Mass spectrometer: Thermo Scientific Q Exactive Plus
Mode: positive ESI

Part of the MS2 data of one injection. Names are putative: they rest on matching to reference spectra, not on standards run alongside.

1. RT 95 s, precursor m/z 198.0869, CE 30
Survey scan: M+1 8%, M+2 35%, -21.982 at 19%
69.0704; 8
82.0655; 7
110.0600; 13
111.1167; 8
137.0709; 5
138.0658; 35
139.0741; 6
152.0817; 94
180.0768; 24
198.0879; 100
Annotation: C8H12N3O3+; most likely C8H11N3O3 as [M+H]+. No structure assigned. Likely class: Diazines. Confidence 0.95.
Candidates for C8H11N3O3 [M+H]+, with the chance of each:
3-(2-amino-4-methyl-6-oxo-1H-pyrimidin-5-yl)propanoic acid, Cc1nc(N)[nH]c(=O)c1CCC(=O)O (0.48)
3-(3-methoxy-5-methyl-1,2,4-triazin-6-yl)propanoic acid, COc1nnc(CCC(=O)O)c(C)n1 (0.03)
not listed (0.49)
Peaks:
198.0879 = C8H12N3O3+ precursor
180.0768 = C8H10N3O2+ (loss of H2O)
152.0817 = C7H10N3O+ (loss of CH2O2)
138.0658 = C6H8N3O+ (loss of C2H4O2)
137.0709 = C7H9N2O+ (loss of CH3NO2)
110.0600 = C6H8NO+ (loss of C2H4N2O2)
82.0655 = C5H8N+
69.0704 = C5H9+

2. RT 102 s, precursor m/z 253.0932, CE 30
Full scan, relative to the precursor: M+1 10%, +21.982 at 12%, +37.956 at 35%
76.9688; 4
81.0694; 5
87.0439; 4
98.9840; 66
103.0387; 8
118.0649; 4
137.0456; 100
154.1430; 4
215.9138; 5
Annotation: C10H13N4O4+; most likely C10H12N4O4 as [M+H]+. No structure assigned. Confidence 0.96.
Candidates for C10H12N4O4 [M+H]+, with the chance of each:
Deoxyinosine, O=c1[nH]cnc2c1ncn2C1CC(O)C(CO)O1 (0.30)
not listed (0.70)
Peaks:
137.0456 = C5H5N4O+
118.0649 = C8H8N+
103.0387 = C4H7O3+
87.0439 = C4H7O2+
81.0694 = C6H9+

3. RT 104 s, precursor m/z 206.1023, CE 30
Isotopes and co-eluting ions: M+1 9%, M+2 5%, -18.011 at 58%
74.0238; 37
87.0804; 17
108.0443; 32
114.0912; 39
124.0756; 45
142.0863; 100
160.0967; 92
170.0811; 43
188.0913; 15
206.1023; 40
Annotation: C8H16NO5+; most likely C8H15NO5 as [M+H]+. No structure assigned. Confidence 0.92.
Peaks:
206.1023 = C8H16NO5+ precursor
188.0913 = C8H14NO4+ (loss of H2O)
170.0811 = C8H12NO3+ (loss of 2 H2O)
160.0967 = C7H14NO3+ (loss of CH2O2)
142.0863 = C7H12NO2+ (loss of CH2O2 + H2O)
124.0756 = C7H10NO+ (loss of CH6O4)
114.0912 = C6H12NO+ (loss of C2H4O4)
108.0443 = C6H6NO+ (loss of C2H10O4)
87.0804 = C5H11O+
74.0238 = C2H4NO2+

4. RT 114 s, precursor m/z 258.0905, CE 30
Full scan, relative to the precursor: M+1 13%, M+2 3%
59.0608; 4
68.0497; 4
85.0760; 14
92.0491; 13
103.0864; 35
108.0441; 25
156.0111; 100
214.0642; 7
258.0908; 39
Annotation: C10H16N3O3S+; most likely C10H15N3O3S as [M+H]+. No structure assigned. Likely class: Benzene and substituted derivatives. Confidence 0.99.
Peaks:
258.0908 = C10H16N3O3S+ precursor
214.0642 = C8H12N3O2S+ (loss of C2H4O)
156.0111 = C6H6NO2S+
108.0441 = C6H6NO+
103.0864 = C4H11N2O+
92.0491 = C6H6N+
85.0760 = C4H9N2+
59.0608 = C2H7N2+

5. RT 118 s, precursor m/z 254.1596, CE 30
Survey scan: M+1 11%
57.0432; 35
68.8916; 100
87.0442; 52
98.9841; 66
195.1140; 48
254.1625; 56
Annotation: Not annotated.

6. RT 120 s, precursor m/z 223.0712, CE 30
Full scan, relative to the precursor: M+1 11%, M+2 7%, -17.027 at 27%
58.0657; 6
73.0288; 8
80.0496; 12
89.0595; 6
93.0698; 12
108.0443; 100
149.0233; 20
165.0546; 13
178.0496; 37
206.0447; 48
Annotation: C10H11N2O4+; most likely C10H10N2O4 as [M+H]+. No structure assigned. Confidence 0.73.
Peaks:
206.0447 = C10H8NO4+ (loss of NH3)
178.0496 = C9H8NO3+ (loss of CH3NO)
165.0546 = C9H9O3+ (loss of CH2N2O)
149.0233 = C8H5O3+ (loss of C2H6N2O)
108.0443 = C6H6NO+
93.0698 = C7H9+
80.0496 = C5H6N+
73.0288 = C3H5O2+

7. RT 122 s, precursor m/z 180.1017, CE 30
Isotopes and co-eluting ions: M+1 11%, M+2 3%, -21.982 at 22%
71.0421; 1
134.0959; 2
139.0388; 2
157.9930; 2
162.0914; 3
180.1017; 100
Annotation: The ion is C10H14NO2+. Confidence 0.99.
Candidates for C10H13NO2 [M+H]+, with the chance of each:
5-hydroxy-3-azatricyclo[4.2.2.12,5]undec-7-en-4-one, O=C1NC2CC1(O)C1C=CC2CC1 (0.12)
O=C1C2CCCNC2C(=O)C12CC2 (0.05)
Maltoxazine, O=C1CCC2=C1N1CCCC1OC2 (0.04)
not listed (0.79)
Peaks:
180.1017 = C10H14NO2+ precursor
162.0914 = C10H12NO+ (loss of H2O)
134.0959 = C9H12N+ (loss of CH2O2)

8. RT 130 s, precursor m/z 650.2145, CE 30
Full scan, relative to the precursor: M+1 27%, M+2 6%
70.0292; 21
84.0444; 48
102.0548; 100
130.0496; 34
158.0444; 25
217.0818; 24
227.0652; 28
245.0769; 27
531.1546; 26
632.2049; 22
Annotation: C24H36N5O16+; most likely C24H35N5O16 as [M+H]+. No structure assigned. Confidence 0.94.
Candidates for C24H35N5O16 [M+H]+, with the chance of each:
CC(=O)NC(CC(=O)O)C(=O)NC(CCC(=O)O)C(=O)NC(CC(=O)O)C(=O)NC(CCC(=O)O)C(=O)NC(C(=O)O)C(C)O (in silico) (0.19)
not listed (0.81)
Peaks:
632.2049 = C24H34N5O15+ (loss of H2O)
531.1546 = C20H27N4O13+
245.0769 = C9H13N2O6+
227.0652 = C9H11N2O5+
217.0818 = C8H13N2O5+
158.0444 = C6H8NO4+
130.0496 = C5H8NO3+
102.0548 = C4H8NO2+
84.0444 = C4H6NO+
70.0292 = C3H4NO+

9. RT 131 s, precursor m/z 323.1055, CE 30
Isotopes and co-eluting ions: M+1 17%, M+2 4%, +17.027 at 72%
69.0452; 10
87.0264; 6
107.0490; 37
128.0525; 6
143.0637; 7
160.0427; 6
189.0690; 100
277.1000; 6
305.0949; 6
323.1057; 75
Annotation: The ion is C15H19N2O4S+. Confidence 0.99.
Peaks:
323.1057 = C15H19N2O4S+ precursor
305.0949 = C15H17N2O3S+ (loss of H2O)
277.1000 = C14H17N2O2S+ (loss of CH2O2)
189.0690 = C7H13N2O2S+
160.0427 = C6H10NO2S+
143.0637 = C6H11N2S+
128.0525 = C6H10NS+
107.0490 = C7H7O+
87.0264 = C4H7S+
69.0452 = C3H5N2+

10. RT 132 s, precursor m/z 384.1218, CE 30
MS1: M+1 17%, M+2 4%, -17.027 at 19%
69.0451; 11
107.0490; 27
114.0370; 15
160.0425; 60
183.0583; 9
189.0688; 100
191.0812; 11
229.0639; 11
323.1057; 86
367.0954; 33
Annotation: Ion formula probably C16H22N3O6S+. Confidence 0.81.
Peaks:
367.0954 = C16H19N2O6S+ (loss of NH3)
323.1057 = C15H19N2O4S+ (loss of CH3NO2)
229.0639 = C9H13N2O3S+
191.0812 = C10H11N2O2+
183.0583 = C8H11N2OS+
160.0425 = C6H10NO2S+
114.0370 = C5H8NS+
107.0490 = C7H7O+
69.0451 = C3H5N2+

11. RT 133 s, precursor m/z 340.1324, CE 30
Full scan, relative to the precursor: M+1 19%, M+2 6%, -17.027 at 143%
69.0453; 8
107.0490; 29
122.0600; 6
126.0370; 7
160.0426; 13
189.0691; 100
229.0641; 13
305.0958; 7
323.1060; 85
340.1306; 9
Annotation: The ion is C15H22N3O4S+. Likely class: Carboxylic acids and derivatives. Confidence 1.00.
Peaks:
340.1306 = C15H22N3O4S+ precursor
323.1060 = C15H19N2O4S+ (loss of NH3)
305.0958 = C15H17N2O3S+ (loss of H2O + NH3)
229.0641 = C9H13N2O3S+
189.0691 = C7H13N2O2S+
160.0426 = C6H10NO2S+
126.0370 = C6H8NS+
122.0600 = C7H8NO+
107.0490 = C7H7O+
69.0453 = C3H5N2+

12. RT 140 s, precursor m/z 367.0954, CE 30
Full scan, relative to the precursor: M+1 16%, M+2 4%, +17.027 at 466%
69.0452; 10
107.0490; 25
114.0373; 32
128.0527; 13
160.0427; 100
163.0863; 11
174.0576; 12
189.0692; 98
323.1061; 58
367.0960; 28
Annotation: The ion is C16H19N2O6S+. Confidence 0.95.
Peaks:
367.0960 = C16H19N2O6S+ precursor
323.1061 = C15H19N2O4S+ (loss of CO2)
174.0576 = C7H12NO2S+
163.0863 = C9H11N2O+
160.0427 = C6H10NO2S+
128.0527 = C6H10NS+
114.0373 = C5H8NS+
107.0490 = C7H7O+
69.0452 = C3H5N2+

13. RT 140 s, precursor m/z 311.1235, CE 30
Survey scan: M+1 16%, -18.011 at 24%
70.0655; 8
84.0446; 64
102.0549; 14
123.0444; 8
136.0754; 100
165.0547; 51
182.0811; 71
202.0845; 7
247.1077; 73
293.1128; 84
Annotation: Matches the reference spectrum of alpha-Glutamyl-Tyrosine. Formula C14H18N2O6, ion [M+H]+, structure NC(CCC(=O)O)C(=O)NC(Cc1ccc(O)cc1)C(=O)O. Class: Organic acids and derivatives > Carboxylic acids and derivatives.
Peaks:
293.1128 = C14H17N2O5+ (loss of H2O)
247.1077 = C13H15N2O3+ (loss of CH2O2 + H2O)
182.0811 = C9H12NO3+ (*NC(Cc1ccc(O)cc1)C(=O)O)
165.0547 = C9H9O3+ (*C(Cc1ccc(O)cc1)C(=O)O)
136.0754 = C8H10NO+ tyrosine immonium
102.0549 = C4H8NO2+ (*C(N)CCC(=O)O)
84.0446 = C4H6NO+

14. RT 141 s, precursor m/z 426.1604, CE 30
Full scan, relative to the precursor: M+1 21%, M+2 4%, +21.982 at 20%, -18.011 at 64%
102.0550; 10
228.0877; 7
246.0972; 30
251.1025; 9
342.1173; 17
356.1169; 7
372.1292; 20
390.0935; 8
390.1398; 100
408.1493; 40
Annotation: The ion is C16H28NO12+. Confidence 0.98.
Peaks:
408.1493 = C16H26NO11+ (loss of H2O)
390.1398 = C16H24NO10+ (loss of 2 H2O)
372.1292 = C16H22NO9+ (loss of 3 H2O)
356.1169 = C12H22NO11+ (loss of C4H6O)
342.1173 = C15H20NO8+ (loss of CH8O4)
246.0972 = C10H16NO6+
102.0550 = C4H8NO2+

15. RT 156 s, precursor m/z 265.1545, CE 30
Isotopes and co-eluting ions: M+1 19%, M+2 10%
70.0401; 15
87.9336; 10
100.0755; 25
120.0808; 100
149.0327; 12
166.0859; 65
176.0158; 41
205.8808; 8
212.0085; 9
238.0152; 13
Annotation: C14H21N2O3+; most likely C14H20N2O3 as [M+H]+. No structure assigned. Likely class: Carboxylic acids and derivatives. Confidence 0.95.
Candidates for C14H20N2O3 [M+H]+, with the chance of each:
2-(4-aminopentanoylamino)-3-phenylpropanoic acid, CC(N)CCC(=O)NC(Cc1ccccc1)C(=O)O (0.14)
2-(5-aminopentanoylamino)-3-phenylpropanoic acid, NCCCCC(=O)NC(Cc1ccccc1)C(=O)O (0.14)
2-[(4-amino-2-methylbutanoyl)amino]-3-phenylpropanoic acid, CC(CCN)C(=O)NC(Cc1ccccc1)C(=O)O (0.04)
not listed (0.68)
Peaks:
166.0859 = C9H12NO2+ (loss of C5H9NO)
120.0808 = C8H10N+
100.0755 = C5H10NO+

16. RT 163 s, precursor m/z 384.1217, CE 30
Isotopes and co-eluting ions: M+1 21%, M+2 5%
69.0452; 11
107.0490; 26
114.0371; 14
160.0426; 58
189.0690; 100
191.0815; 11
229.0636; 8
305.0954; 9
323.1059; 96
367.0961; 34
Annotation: Ion formula probably C16H22N3O6S+. Confidence 0.81.
Peaks:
367.0961 = C16H19N2O6S+ (loss of NH3)
323.1059 = C15H19N2O4S+ (loss of CH3NO2)
305.0954 = C15H17N2O3S+ (loss of CH5NO3)
229.0636 = C9H13N2O3S+
191.0815 = C10H11N2O2+
160.0426 = C6H10NO2S+
114.0371 = C5H8NS+
107.0490 = C7H7O+
69.0452 = C3H5N2+

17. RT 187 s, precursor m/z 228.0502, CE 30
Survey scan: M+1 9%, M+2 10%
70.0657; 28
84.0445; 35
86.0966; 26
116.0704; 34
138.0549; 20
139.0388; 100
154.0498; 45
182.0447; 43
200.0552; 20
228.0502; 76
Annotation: Ion formula probably C9H10NO6+. Confidence 0.76.
Peaks:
228.0502 = C9H10NO6+ precursor
200.0552 = C8H10NO5+ (loss of CO)
182.0447 = C8H8NO4+ (loss of CH2O2)
154.0498 = C7H8NO3+ (loss of C2H2O3)
139.0388 = C7H7O3+ (loss of C2H3NO3)
138.0549 = C7H8NO2+ (loss of C2H2O4)
84.0445 = C4H6NO+

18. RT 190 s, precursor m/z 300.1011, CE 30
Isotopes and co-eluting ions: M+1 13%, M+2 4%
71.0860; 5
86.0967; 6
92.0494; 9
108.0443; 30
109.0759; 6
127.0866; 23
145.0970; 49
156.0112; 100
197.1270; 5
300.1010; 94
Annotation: C12H18N3O4S+; most likely C12H17N3O4S as [M+H]+. No structure assigned. Likely class: Benzene and substituted derivatives. Confidence 0.95.
Peaks:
300.1010 = C12H18N3O4S+ precursor
156.0112 = C6H6NO2S+
145.0970 = C6H13N2O2+
127.0866 = C6H11N2O+
109.0759 = C6H9N2+
108.0443 = C6H6NO+
92.0494 = C6H6N+
86.0967 = C5H12N+
71.0860 = C5H11+

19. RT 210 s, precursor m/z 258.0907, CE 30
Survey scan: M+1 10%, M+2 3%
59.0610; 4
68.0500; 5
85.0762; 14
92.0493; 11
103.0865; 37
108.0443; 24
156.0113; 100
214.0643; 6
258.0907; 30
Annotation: C10H16N3O3S+; most likely C10H15N3O3S as [M+H]+. No structure assigned. Likely class: Benzene and substituted derivatives. Confidence 0.99.
Peaks:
258.0907 = C10H16N3O3S+ precursor
214.0643 = C8H12N3O2S+ (loss of C2H4O)
156.0113 = C6H6NO2S+
108.0443 = C6H6NO+
103.0865 = C4H11N2O+
92.0493 = C6H6N+
85.0762 = C4H9N2+
68.0500 = C4H6N+

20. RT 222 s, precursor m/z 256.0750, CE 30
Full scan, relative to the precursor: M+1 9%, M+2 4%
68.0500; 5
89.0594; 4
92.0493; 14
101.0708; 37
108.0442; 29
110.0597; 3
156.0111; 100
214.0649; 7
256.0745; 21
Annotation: Ion formula probably C10H14N3O3S+. Likely class: Benzene and substituted derivatives. Confidence 0.85.
Peaks:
256.0745 = C10H14N3O3S+ precursor
214.0649 = C8H12N3O2S+ (loss of C2H2O)
156.0111 = C6H6NO2S+
108.0442 = C6H6NO+
101.0708 = C4H9N2O+
92.0493 = C6H6N+
89.0594 = C4H9O2+
68.0500 = C4H6N+

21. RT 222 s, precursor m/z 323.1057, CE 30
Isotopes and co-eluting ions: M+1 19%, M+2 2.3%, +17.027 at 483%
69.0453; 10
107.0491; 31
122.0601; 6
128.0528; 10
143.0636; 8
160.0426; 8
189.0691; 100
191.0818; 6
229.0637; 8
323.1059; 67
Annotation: The ion is C15H19N2O4S+. Confidence 0.99.
Peaks:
323.1059 = C15H19N2O4S+ precursor
229.0637 = C9H13N2O3S+ (loss of C6H6O)
191.0818 = C10H11N2O2+
189.0691 = C7H13N2O2S+
160.0426 = C6H10NO2S+
143.0636 = C6H11N2S+
128.0528 = C6H10NS+
122.0601 = C7H8NO+
107.0491 = C7H7O+
69.0453 = C3H5N2+

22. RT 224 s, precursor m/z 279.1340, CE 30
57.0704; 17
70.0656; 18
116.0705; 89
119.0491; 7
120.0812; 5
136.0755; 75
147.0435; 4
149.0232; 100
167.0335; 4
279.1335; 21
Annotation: C14H19N2O4+; most likely C14H18N2O4 as [M+H]+. No structure assigned. Likely class: Carboxylic acids and derivatives. Confidence 0.97.
Candidates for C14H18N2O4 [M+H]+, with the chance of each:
tyrosyl-proline, NC(Cc1ccc(O)cc1)C(=O)N1CCCC1C(=O)O (0.30)
not listed (0.70)
Peaks:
279.1335 = C14H19N2O4+ precursor
167.0335 = C8H7O4+
149.0232 = C8H5O3+
147.0435 = C9H7O2+
136.0755 = C8H10NO+
120.0812 = C8H10N+
119.0491 = C8H7O+
116.0705 = C5H10NO2+
70.0656 = C4H8N+
57.0704 = C4H9+

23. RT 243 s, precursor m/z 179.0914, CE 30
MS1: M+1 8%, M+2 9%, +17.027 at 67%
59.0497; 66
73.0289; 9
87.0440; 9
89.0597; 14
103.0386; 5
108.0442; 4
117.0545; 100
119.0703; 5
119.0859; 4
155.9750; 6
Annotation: C7H15O5+; most likely C7H14O5 as [M+H]+. No structure assigned. Confidence 0.98.
Candidates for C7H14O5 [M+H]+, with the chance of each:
2-(2-hydroxyethoxy)ethyl 2-methoxyacetate, COCC(=O)OCCOCCO (0.07)
methyl 2-[2-(2-hydroxyethoxy)ethoxy]acetate, COC(=O)COCCOCCO (0.06)
not listed (0.87)
Peaks:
119.0703 = C5H11O3+ (loss of C2H4O2)
117.0545 = C5H9O3+ (loss of C2H6O2)
103.0386 = C4H7O3+ (loss of C3H8O2)
89.0597 = C4H9O2+ (loss of C3H6O3)
87.0440 = C4H7O2+ (loss of C3H8O3)
73.0289 = C3H5O2+
59.0497 = C3H7O+

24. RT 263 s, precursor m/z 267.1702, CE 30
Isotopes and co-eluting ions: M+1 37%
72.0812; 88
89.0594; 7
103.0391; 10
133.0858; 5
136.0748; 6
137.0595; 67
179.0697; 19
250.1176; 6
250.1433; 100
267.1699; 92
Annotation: Not annotated.

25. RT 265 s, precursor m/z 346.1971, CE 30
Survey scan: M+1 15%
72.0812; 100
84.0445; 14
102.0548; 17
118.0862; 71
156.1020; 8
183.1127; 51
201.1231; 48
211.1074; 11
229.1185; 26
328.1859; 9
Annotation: C15H28N3O6+; most likely C15H27N3O6 as [M+H]+. No structure assigned. Likely class: Polypeptides. Confidence 0.97.
Candidates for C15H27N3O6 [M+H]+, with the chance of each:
Glu-Val-Val, CC(C)C(NC(=O)C(NC(=O)C(N)CCC(=O)O)C(C)C)C(=O)O (0.49)
Val-Glu-Val, CC(C)C(N)C(=O)NC(CCC(=O)O)C(=O)NC(C(=O)O)C(C)C (0.06)
not listed (0.45)
Peaks:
328.1859 = C15H26N3O5+ (loss of H2O)
229.1185 = C10H17N2O4+
211.1074 = C10H15N2O3+
201.1231 = C9H17N2O3+
183.1127 = C9H15N2O2+
156.1020 = C8H14NO2+
118.0862 = C5H12NO2+
102.0548 = C4H8NO2+
84.0445 = C4H6NO+
72.0812 = C4H10N+

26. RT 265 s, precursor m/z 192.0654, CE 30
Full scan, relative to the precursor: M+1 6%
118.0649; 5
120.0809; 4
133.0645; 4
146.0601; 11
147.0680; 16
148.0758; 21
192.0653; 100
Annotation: The ion is C10H10NO3+. Confidence 1.00.
Peaks:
192.0653 = C10H10NO3+ precursor
148.0758 = C9H10NO+ (loss of CO2)
147.0680 = C9H9NO+•
146.0601 = C9H8NO+ (loss of CH2O2)
133.0645 = C9H9O+ (loss of CHNO2)
120.0809 = C8H10N+ (loss of C2O3)
118.0649 = C8H8N+ (loss of C2H2O3)

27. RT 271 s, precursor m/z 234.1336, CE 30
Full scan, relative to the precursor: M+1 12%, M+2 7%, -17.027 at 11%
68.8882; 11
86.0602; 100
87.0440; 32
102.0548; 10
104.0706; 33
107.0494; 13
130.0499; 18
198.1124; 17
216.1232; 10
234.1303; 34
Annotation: Formula C10H19NO5, ion [M+H]+. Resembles Hopantenic acid (CC(C)(CO)C(O)C(=O)NCCCC(=O)O) but not peak for peak; possibly an isomer. Belongs to Organic acids and derivatives > Carboxylic acids and derivatives.
Peaks:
216.1232 = C10H18NO4+ (loss of H2O)
198.1124 = C10H16NO3+ (loss of 2 H2O)
130.0499 = C5H8NO3+
104.0706 = C4H10NO2+
87.0440 = C4H7O2+
86.0602 = C4H8NO+

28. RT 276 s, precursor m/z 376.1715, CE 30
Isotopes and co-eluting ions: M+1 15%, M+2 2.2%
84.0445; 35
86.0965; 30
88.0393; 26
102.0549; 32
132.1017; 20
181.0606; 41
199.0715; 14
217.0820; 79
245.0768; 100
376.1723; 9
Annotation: C15H26N3O8+; most likely C15H25N3O8 as [M+H]+. No structure assigned. Confidence 0.99.
Candidates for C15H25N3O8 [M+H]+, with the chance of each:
Asp-Glu-Leu, CC(C)CC(NC(=O)C(CCC(=O)O)NC(=O)C(N)CC(=O)O)C(=O)O (0.10)
Asp-Glu-Ile, CCC(C)C(NC(=O)C(CCC(=O)O)NC(=O)C(N)CC(=O)O)C(=O)O (0.07)
Glu-Asp-Ile, CCC(C)C(NC(=O)C(CC(=O)O)NC(=O)C(N)CCC(=O)O)C(=O)O (0.04)
not listed (0.79)
Peaks:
376.1723 = C15H26N3O8+ precursor
245.0768 = C9H13N2O6+
217.0820 = C8H13N2O5+
199.0715 = C8H11N2O4+
181.0606 = C8H9N2O3+
132.1017 = C6H14NO2+
102.0549 = C4H8NO2+
88.0393 = C3H6NO2+
86.0965 = C5H12N+
84.0445 = C4H6NO+

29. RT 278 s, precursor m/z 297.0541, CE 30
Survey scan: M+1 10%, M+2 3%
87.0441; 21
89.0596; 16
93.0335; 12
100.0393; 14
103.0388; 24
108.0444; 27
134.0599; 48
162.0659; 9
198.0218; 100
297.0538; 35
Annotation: C12H13N2O5S+; most likely C12H12N2O5S as [M+H]+. No structure assigned. Likely class: Benzene and substituted derivatives. Confidence 0.94.
Peaks:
297.0538 = C12H13N2O5S+ precursor
198.0218 = C8H8NO3S+ (loss of C4H5NO2)
134.0599 = C8H8NO+
108.0444 = C6H6NO+
103.0388 = C4H7O3+
100.0393 = C4H6NO2+
93.0335 = C6H5O+
89.0596 = C4H9O2+
87.0441 = C4H7O2+

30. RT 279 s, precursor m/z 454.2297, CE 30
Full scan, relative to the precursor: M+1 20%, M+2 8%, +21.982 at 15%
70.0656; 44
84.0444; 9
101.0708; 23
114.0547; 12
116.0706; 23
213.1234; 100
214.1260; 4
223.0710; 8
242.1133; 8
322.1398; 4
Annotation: C20H32N5O7+; most likely C20H31N5O7 as [M+H]+. No structure assigned. Likely class: Polypeptides. Confidence 0.97.
Candidates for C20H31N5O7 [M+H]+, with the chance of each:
CC(=O)NC(C)C(=O)NC(CCC(N)=O)C(=O)N1CCCC1C(=O)N1CCCC1C(=O)O (in silico) (0.22)
not listed (0.78)
Peaks:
242.1133 = C10H16N3O4+
223.0710 = C10H11N2O4+
213.1234 = C10H17N2O3+
116.0706 = C5H10NO2+
114.0547 = C5H8NO2+
101.0708 = C4H9N2O+
84.0444 = C4H6NO+
70.0656 = C4H8N+

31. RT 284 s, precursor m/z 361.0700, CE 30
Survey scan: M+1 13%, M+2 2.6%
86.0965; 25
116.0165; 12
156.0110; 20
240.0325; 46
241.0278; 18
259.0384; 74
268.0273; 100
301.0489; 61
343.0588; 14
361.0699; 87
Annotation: C13H17N2O8S+; most likely C13H16N2O8S as [M+H]+. No structure assigned. Confidence 0.78.
Peaks:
361.0699 = C13H17N2O8S+ precursor
343.0588 = C13H15N2O7S+ (loss of H2O)
301.0489 = C11H13N2O6S+ (loss of C2H4O2)
268.0273 = C11H10NO5S+ (loss of C2H7NO3)
259.0384 = C9H11N2O5S+
241.0278 = C9H9N2O4S+
240.0325 = C10H10NO4S+
156.0110 = C6H6NO2S+
116.0165 = C4H6NOS+
86.0965 = C5H12N+

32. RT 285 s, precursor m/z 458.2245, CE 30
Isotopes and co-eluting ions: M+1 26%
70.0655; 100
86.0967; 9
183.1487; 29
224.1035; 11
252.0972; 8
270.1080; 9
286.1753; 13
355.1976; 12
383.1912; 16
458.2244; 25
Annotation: C19H32N5O8+; most likely C19H31N5O8 as [M+H]+. No structure assigned. Likely class: Polypeptides. Confidence 0.98.
Peaks:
458.2244 = C19H32N5O8+ precursor
383.1912 = C17H27N4O6+ (loss of C2H5NO2)
355.1976 = C16H27N4O5+
286.1753 = C13H24N3O4+
270.1080 = C11H16N3O5+
252.0972 = C11H14N3O4+
224.1035 = C10H14N3O3+
183.1487 = C10H19N2O+
86.0967 = C5H12N+
70.0655 = C4H8N+

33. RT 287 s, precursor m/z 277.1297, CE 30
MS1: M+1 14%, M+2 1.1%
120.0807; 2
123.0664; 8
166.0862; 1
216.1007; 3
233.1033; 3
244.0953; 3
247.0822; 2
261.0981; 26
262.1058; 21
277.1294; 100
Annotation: 3-Desmethyltrimethoprim, C13H16N4O3, [M+H]+, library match (level 2). SMILES COc1cc(Cc2cnc(N)nc2N)cc(O)c1OC Ambiguous: 4-Desmethyltrimethoprim (COc1cc(Cc2cnc(N)nc2N)cc(OC)c1O) fits too.
Peaks:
277.1294 = C13H17N4O3+ precursor
262.1058 = C12H14N4O3+•
261.0981 = C12H13N4O3+ (loss of CH4)
247.0822 = C11H11N4O3+ (loss of C2H6)
244.0953 = C12H12N4O2+•
233.1033 = C11H13N4O2+ (loss of C2H4O)
216.1007 = C11H12N4O+•
123.0664 = C5H7N4+

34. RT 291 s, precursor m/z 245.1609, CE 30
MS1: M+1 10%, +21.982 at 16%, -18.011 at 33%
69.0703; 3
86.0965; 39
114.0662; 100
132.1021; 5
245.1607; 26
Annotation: C10H21N4O3+; most likely C10H20N4O3 as [M+H]+. No structure assigned. Likely class: Carboxylic acids and derivatives. Confidence 0.97.
Candidates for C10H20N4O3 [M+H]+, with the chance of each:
CCC(C)C(NC(=O)CN(C)C(=N)N)C(=O)O (0.11)
CC(C)CC(NC(=O)CN(C)C(=N)N)C(=O)O (0.10)
not listed (0.79)
Peaks:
245.1607 = C10H21N4O3+ precursor
132.1021 = C6H14NO2+
114.0662 = C4H8N3O+
86.0965 = C5H12N+

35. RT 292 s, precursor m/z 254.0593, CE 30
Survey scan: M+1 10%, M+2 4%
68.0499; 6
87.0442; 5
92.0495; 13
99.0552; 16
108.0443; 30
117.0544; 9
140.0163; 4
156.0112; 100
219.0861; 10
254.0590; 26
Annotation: C10H12N3O3S+; most likely C10H11N3O3S as [M+H]+. No structure assigned. Confidence 0.98.
Peaks:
254.0590 = C10H12N3O3S+ precursor
156.0112 = C6H6NO2S+ (loss of C4H6N2O)
140.0163 = C6H6NOS+
117.0544 = C5H9O3+
108.0443 = C6H6NO+
99.0552 = C4H7N2O+
92.0495 = C6H6N+
87.0442 = C4H7O2+
68.0499 = C4H6N+

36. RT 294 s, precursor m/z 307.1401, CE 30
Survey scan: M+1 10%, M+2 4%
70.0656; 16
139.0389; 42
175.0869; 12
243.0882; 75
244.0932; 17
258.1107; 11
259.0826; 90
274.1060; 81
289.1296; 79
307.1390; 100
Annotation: C14H19N4O4+; most likely C14H18N4O4 as [M+H]+. No structure assigned. Likely class: Phenol ethers. Confidence 0.95.
Candidates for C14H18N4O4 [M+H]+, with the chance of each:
Trimethoprim impurity c, COc1cc(C(O)c2cnc(N)nc2N)cc(OC)c1OC (0.36)
COc1cc(Cc2cnc(=N)n(O)c2N)cc(OC)c1OC (0.04)
not listed (0.60)
Peaks:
307.1390 = C14H19N4O4+ precursor
289.1296 = C14H17N4O3+ (loss of H2O)
274.1060 = C13H14N4O3+•
259.0826 = C12H11N4O3+ (loss of C2H8O)
258.1107 = C13H14N4O2+•
243.0882 = C12H11N4O2+ (loss of C2H8O2)
175.0869 = C10H11N2O+
139.0389 = C7H7O3+
70.0656 = C4H8N+

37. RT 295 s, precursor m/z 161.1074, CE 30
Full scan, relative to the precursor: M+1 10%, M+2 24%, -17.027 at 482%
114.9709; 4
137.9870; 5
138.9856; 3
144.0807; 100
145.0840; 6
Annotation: C10H13N2+; most likely C10H12N2 as [M+H]+. No structure assigned. Likely class: Indoles and derivatives. Confidence 0.95.
Candidates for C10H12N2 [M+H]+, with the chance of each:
Tryptamine, NCCc1c[nH]c2ccccc12 (0.33)
not listed (0.67)
Peaks:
144.0807 = C10H10N+ (loss of NH3)

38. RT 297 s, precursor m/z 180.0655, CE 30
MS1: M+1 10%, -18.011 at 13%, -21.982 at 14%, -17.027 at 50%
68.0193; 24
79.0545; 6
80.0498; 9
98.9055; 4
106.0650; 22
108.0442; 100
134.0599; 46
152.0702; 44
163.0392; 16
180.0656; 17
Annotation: The ion is C9H10NO3+. Confidence 1.00.
Candidates, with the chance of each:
2-[2-formyl-5-(hydroxymethyl)pyrrol-1-yl]propanoic acid, CC(C(=O)O)n1c(C=O)ccc1CO as [M+H-H2O]+ (in silico) (0.17)
CC1C(=O)OCc2ccc(C=O)n21 as [M+H]+ (0.04)
not listed (0.79)
Peaks:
180.0656 = C9H10NO3+ precursor
163.0392 = C9H7O3+ (loss of NH3)
152.0702 = C8H10NO2+ (loss of CO)
134.0599 = C8H8NO+ (loss of CH2O2)
108.0442 = C6H6NO+ (loss of C3H4O2)
106.0650 = C7H8N+ (loss of C2H2O3)
80.0498 = C5H6N+
79.0545 = C6H7+
